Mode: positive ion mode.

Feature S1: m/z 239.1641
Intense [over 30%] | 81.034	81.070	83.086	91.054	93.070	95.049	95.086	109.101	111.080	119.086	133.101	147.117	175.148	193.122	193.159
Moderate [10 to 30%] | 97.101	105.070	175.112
Likely formula C14H22O3 ([M+H]+, ion C14H23O3+). (p = 0.97). Observed at 12.8 min.
Candidates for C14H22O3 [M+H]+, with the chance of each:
  0.13 CCOC(=O)CCCCCCCc1ccco1 (in silico)
  0.03 ethyl 7-(2-oxocyclopent-3-en-1-yl)heptanoate, CCOC(=O)CCCCCCC1CC=CC1=O
  0.84 not listed

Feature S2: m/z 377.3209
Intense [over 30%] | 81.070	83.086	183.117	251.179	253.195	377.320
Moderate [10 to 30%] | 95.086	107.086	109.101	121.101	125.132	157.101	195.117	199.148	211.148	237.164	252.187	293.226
Ion formula C28H41+; adduct and structure open. Likely class: Steroids and steroid derivatives. (p = 0.94). Observed at 12.8 min.
Candidates, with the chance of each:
  0.10 CC(C)C(C)C=CC(C)C1CCC2C3=CC=C4C=CCCC4(C)C3=CCC21C as [M+H]+
  0.03 1alpha-hydroxyvitamin D2, C=C1C(=CC=C2CCCC3(C)C2CCC3C(C)C=CC(C)C(C)C)CC(O)CC1O as [M+H-2H2O]+
  0.87 not listed

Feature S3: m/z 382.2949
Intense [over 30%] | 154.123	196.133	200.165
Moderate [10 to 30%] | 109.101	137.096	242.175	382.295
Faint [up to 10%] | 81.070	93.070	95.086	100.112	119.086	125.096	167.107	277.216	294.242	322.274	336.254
Ion formula C22H40NO4+; adduct and structure open. (p = 0.99). Observed at 12.8 min.

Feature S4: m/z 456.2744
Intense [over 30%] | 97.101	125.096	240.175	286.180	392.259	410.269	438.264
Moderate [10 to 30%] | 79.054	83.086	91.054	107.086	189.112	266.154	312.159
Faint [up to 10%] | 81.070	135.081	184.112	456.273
Main product ions: 438.264 C27H36NO4+, 286.180 C18H24NO2+, 125.096 C8H13O+, 97.101 C7H13+. Ion formula C27H38NO5+; adduct and structure open. (p = 1.00). Observed at 12.9 min.

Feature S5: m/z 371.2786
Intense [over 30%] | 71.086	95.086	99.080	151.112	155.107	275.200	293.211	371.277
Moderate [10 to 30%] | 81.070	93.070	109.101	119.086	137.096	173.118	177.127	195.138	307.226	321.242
Peaks explained: 293.211 C18H29O3+, 71.086 C5H11+. Likely formula C21H38O5 ([M+H]+, ion C21H39O5+). (p = 0.87). Observed at 12.9 min.

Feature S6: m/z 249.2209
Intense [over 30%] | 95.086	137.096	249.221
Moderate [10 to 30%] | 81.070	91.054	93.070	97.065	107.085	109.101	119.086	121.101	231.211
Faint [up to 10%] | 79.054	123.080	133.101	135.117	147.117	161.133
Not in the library, but it fragments like b-Caryophyllene oxide (C=C1CCC2OC2(C)CCC2C1CC2(C)C) offset by +28.0313 = +C2H4. That gives C17H28O ([M+H]+). The formula is firmer than the structure. Observed at 12.9 min.

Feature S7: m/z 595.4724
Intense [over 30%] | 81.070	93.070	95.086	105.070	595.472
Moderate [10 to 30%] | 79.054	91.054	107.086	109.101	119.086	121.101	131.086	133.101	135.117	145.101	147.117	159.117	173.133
Ion formula C39H63O4+; adduct and structure open. Likely class: Glycerolipids. (p = 1.00). Observed at 13.0 min.

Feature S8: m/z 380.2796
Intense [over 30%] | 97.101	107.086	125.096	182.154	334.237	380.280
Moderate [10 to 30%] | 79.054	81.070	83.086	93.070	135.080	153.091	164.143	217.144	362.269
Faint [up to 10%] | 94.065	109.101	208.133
Fragment formulas: 334.237 C20H32NO3+, 217.144 C11H21O4+, 182.154 C11H20NO+, 125.096 C8H13O+, 107.086 C8H11+, 97.101 C7H13+. Likely formula C22H37NO4 ([M+H]+, ion C22H38NO4+). Likely class: Fatty Acyls. (p = 0.95). Observed at 13.0 min.

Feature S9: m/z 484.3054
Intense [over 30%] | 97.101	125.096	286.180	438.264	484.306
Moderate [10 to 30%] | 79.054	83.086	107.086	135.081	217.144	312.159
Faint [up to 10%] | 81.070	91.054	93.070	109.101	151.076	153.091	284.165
Likely formula C29H41NO5 ([M+H]+, ion C29H42NO5+). (p = 0.93). Observed at 13.0 min.

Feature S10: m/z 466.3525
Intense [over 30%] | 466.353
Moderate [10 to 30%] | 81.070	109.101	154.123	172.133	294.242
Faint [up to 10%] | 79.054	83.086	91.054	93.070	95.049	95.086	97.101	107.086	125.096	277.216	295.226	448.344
Main product ions: 294.242 C18H32NO2+, 277.216 C18H29O2+, 172.133 C9H18NO2+, 154.123 C9H16NO+, 109.101 C8H13+, 81.070 C6H9+. Ion formula probably C27H48NO5+. (p = 0.50). Observed at 13.0 min.

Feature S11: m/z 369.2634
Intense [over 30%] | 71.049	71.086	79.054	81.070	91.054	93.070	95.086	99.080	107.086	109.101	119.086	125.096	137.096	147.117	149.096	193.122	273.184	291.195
Ion formula C21H37O5+; adduct and structure open. (p = 0.99). Observed at 13.1 min.

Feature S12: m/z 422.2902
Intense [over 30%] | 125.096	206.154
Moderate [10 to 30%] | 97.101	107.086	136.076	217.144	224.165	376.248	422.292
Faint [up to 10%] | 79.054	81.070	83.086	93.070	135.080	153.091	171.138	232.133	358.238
Ion formula C24H40NO5+; adduct and structure open. (p = 0.92). Observed at 13.1 min.

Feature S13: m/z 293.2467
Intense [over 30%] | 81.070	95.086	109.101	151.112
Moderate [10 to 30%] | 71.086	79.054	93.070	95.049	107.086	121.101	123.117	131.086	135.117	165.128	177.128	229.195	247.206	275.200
Ion formula C19H33O2+; adduct and structure open. (p = 0.91). Observed at 13.2 min.

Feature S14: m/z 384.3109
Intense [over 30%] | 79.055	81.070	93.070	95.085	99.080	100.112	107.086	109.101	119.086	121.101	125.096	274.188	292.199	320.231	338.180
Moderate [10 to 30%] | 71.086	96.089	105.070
Ion formula C22H42NO4+; adduct and structure open. (p = 0.97). Observed at 13.3 min.

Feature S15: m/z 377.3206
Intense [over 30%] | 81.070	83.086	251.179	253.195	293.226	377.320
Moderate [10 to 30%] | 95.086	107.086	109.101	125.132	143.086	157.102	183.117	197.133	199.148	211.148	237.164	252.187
Fragment formulas: 293.226 C22H29+, 253.195 C19H25+, 251.179 C19H23+, 183.117 C14H15+, 83.086 C6H11+, 81.070 C6H9+. Ion formula C28H41+; adduct and structure open. Likely class: Steroids and steroid derivatives. (p = 0.94). Observed at 13.4 min.
Candidates, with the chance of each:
  0.10 CC(C)C(C)C=CC(C)C1CCC2C3=CC=C4C=CCCC4(C)C3=CCC21C as [M+H]+
  0.03 1alpha-hydroxyvitamin D2, C=C1C(=CC=C2CCCC3(C)C2CCC3C(C)C=CC(C)C(C)C)CC(O)CC1O as [M+H-2H2O]+
  0.87 not listed

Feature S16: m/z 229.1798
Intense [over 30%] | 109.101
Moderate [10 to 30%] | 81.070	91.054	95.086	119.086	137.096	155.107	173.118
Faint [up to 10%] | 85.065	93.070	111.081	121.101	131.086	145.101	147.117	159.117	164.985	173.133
Likely formula C13H24O3 ([M+H]+, ion C13H25O3+). Likely class: Fatty Acyls. (p = 0.92). Observed at 13.4 min.
Candidates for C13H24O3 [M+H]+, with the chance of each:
  0.15 butyl 9-oxononanoate, CCCCOC(=O)CCCCCCCC=O
  0.05 butyl 8-oxononanoate, CCCCOC(=O)CCCCCCC(C)=O
  0.80 not listed

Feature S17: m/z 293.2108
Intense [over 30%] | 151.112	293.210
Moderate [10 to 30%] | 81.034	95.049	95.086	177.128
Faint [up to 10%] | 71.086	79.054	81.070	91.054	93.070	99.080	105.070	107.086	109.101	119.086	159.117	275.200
Fragment formulas: 177.128 C12H17O+, 151.112 C10H15O+, 95.086 C7H11+, 95.049 C6H7O+, 81.070 C6H9+, 81.034 C5H5O+. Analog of FA 18:3;O; mass difference -2.0157, -H2. So [M+H]+ of C18H28O3. Treat the relationship as a lead only. Observed at 13.4 min.

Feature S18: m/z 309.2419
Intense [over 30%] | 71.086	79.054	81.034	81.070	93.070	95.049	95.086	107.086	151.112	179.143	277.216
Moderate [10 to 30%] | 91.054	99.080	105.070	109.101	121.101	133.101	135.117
Ion formula C19H33O3+; adduct and structure open. Likely class: Fatty Acyls. (p = 1.00). Observed at 13.5 min.

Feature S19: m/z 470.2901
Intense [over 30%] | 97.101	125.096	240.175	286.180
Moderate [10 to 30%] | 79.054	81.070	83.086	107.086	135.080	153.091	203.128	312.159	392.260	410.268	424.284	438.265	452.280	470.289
Ion formula C28H40NO5+; adduct and structure open. (p = 1.00). Observed at 13.5 min.

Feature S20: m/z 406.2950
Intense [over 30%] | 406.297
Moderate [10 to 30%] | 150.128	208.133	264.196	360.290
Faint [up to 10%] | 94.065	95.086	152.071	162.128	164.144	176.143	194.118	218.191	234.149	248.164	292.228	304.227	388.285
Likely formula C24H39NO4 ([M+H]+, ion C24H40NO4+). (p = 0.73). Observed at 13.5 min.

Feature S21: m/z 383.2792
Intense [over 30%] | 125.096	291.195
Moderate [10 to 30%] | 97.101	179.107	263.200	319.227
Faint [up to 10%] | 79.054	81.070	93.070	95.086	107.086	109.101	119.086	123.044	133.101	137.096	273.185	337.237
Likely formula C22H38O5 ([M+H]+, ion C22H39O5+). (p = 0.91). Observed at 13.6 min.

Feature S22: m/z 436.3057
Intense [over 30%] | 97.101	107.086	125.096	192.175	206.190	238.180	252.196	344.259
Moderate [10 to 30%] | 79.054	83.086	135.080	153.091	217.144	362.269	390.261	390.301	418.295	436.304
Ion formula C25H42NO5+; adduct and structure open. (p = 1.00). Observed at 13.6 min.

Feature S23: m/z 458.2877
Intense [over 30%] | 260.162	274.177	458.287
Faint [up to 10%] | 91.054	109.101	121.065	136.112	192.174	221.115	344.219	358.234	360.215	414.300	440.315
Likely formula C25H41NO5 ([M+Na]+, ion C25H41NNaO5+). This ion alone may not settle the call. (p = 0.91). Observed at 13.6 min.

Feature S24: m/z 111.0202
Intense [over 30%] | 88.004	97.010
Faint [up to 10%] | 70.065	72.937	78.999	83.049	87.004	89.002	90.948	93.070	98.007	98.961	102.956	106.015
Unassigned. Observed at 13.7 min.

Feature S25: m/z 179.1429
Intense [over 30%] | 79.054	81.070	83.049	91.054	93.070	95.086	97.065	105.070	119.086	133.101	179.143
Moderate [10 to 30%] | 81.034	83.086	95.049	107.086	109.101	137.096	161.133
Ion formula C12H19O+; adduct and structure open. (p = 1.00). Observed at 13.7 min.

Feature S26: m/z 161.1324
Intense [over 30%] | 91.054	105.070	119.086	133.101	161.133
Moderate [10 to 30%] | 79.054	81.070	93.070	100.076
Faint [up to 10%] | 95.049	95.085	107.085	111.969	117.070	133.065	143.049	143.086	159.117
Assigned ions: 133.101 C10H13+, 119.086 C9H11+, 105.070 C8H9+, 91.054 C7H7+. Ion formula C12H17+; adduct and structure open. (p = 0.99). Observed at 13.7 min.

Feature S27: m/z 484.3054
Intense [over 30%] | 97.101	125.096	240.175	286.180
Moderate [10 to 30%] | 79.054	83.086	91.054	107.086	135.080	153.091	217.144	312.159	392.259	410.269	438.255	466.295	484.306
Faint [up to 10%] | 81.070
Fragment formulas: 286.180 C18H24NO2+, 125.096 C8H13O+, 97.101 C7H13+. Ion formula C29H42NO5+; adduct and structure open. (p = 0.99). Observed at 13.7 min.

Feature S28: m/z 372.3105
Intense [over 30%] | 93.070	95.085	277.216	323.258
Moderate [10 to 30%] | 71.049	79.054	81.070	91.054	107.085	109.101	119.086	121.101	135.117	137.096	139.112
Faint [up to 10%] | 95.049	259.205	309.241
Fragments: 277.216 C18H29O2+, 95.085 C7H11+. Ion formula probably C21H42NO4+. (p = 0.86). Observed at 13.8 min.

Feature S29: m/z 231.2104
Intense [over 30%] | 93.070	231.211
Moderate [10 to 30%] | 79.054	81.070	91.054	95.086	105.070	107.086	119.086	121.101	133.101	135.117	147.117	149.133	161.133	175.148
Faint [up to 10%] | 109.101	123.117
Assigned ions: 133.101 C10H13+, 93.070 C7H9+. Ion formula C17H27+; adduct and structure open. (p = 1.00). Observed at 13.8 min.

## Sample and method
Organism or sample type: Solanum lycopersicum
Acquired on: Q Exactive
Method: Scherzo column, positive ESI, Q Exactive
Material: Roots
Extract: methanol-water (1:1)
Title: Tomato Endophyte Positive Mode
Accession: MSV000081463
